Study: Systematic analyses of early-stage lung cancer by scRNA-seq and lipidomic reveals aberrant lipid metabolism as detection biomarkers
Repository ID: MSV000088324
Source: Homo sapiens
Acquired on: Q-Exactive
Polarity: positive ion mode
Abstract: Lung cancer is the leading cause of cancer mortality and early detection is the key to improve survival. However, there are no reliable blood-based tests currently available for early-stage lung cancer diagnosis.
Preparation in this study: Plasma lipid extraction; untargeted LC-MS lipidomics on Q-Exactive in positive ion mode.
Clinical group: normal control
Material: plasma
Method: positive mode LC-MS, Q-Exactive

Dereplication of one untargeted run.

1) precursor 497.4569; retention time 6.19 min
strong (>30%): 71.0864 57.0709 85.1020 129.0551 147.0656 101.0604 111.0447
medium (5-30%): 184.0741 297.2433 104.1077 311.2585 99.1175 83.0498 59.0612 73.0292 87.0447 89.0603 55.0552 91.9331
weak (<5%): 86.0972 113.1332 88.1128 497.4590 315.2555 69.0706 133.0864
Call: The ion is C31H61O4+. Class: Fatty Acyls. Estimated probability 0.99.
Assigned peaks: 55.0552 C4H7+; 57.0709 C4H9+; 71.0864 C5H11+; 73.0292 C3H5O2+; 83.0498 C5H7O+; 85.1020 C6H13+; 87.0447 C4H7O2+; 99.1175 C7H15+; 101.0604 C5H9O2+; 111.0447 C6H7O2+; 129.0551 C6H9O3+; 147.0656 C6H11O4+; 297.2433 C18H33O3+; 311.2585 C19H35O3+ loss of C12H26O; 497.4590 precursor

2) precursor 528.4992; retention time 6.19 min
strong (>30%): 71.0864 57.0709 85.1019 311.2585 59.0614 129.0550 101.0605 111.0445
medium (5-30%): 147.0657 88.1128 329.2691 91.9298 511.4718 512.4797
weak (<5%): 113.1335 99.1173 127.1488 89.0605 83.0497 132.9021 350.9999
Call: The ion is C32H66NO4+. Class: Fatty Acyls. Estimated probability 1.00.
Assigned peaks: 57.0709 C4H9+; 71.0864 C5H11+; 85.1019 C6H13+; 99.1173 C7H15+; 101.0605 C5H9O2+; 111.0445 C6H7O2+; 113.1335 C8H17+; 127.1488 C9H19+; 129.0550 C6H9O3+; 147.0657 C6H11O4+; 329.2691 C19H37O4+ loss of C13H29N; 511.4718 C32H63O4+ loss of NH3

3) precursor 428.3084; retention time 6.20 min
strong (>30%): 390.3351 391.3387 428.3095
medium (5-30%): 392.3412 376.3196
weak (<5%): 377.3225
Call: No confident match or formula.
